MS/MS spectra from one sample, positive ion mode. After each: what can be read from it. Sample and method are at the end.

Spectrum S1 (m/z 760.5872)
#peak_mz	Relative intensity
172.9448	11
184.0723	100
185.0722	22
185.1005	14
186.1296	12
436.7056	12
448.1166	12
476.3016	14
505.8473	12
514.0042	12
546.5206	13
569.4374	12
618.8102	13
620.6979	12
Fragments are those of a phosphatidylcholine. Mass fits PC 34:1, C42H82NO8P, as [M+H]+. Only the total of carbons and double bonds is known. It comes off at 591 s.
Annotated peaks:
m/z 546.5206 C36H68NO2+

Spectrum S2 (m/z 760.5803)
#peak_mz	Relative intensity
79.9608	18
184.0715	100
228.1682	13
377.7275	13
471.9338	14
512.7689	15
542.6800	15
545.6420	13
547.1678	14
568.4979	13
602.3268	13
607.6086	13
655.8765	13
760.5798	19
[M+H]+ of PC 34:1, C42H82NO8P (rule-based lipid annotation). Only the total of carbons and double bonds is known. It comes off at 597 s.

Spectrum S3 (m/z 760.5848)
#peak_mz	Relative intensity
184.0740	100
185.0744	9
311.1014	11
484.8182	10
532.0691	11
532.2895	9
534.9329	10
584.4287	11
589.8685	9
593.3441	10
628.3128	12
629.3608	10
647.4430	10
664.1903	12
Fragments are those of a phosphatidylcholine. Mass fits PC 34:1, C42H82NO8P, as [M+H]+. Only the total of carbons and double bonds is known. It comes off at 610 s.
Annotated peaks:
m/z 311.1014 C15H20O5P+
m/z 584.4287 C29H63NO8P+ loss of C13H20

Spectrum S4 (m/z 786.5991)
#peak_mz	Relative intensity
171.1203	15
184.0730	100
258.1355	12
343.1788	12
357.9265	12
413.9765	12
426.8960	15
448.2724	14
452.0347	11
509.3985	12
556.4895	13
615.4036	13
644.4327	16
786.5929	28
Level 3: PC 36:2 | C44H84NO8P | [M+H]+. It comes off at 627 s.
Annotated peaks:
m/z 556.4895 C33H66NO5+
m/z 615.4036 C33H60O8P+ loss of C11H25N
m/z 786.5929 precursor

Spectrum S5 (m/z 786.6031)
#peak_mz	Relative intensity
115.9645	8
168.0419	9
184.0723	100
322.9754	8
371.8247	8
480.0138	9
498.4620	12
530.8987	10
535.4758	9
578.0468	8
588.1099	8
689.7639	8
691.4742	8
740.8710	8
PC 36:2, C44H84NO8P, [M+H]+; phosphatidylcholine by its class-specific fragments. It comes off at 636 s.
Annotated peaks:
m/z 168.0419 C4H11NO4P+

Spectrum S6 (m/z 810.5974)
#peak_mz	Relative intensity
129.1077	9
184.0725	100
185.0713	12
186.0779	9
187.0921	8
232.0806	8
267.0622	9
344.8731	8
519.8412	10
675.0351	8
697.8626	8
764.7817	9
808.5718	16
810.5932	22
PC 38:4, C46H84NO8P, [M+H]+; phosphatidylcholine by its class-specific fragments. It comes off at 679 s.

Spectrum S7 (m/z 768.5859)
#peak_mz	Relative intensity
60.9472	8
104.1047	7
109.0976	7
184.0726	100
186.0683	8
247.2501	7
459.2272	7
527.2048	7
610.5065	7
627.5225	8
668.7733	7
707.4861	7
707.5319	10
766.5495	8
Lipid: PC O-36:4 (C44H82NO7P, [M+H]+). It comes off at 732 s.
Annotated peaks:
m/z 707.5319 C42H76O6P+ loss of C2H7NO

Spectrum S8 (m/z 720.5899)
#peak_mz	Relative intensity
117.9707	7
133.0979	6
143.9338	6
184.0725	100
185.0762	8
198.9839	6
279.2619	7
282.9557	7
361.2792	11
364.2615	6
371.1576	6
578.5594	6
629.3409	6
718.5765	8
Level 3: PC O-32:0 | C40H82NO7P | [M+H]+. It comes off at 746 s.

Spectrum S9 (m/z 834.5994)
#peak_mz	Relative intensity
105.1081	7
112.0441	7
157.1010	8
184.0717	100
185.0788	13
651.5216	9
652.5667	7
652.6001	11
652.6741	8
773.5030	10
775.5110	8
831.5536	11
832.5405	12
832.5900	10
Level 3: PC 40:6 | C48H84NO8P | [M+H]+. It comes off at 785 s.
Annotated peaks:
m/z 157.1010 C12H13+
m/z 185.0788 C9H13O4+
m/z 652.6001 C44H78NO2+ loss of C4H7O6P

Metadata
Species named by the depositors: Mus musculus
Acquired on: maXis
Preparation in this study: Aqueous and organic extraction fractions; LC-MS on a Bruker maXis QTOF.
Study: Mouse dataset
Repository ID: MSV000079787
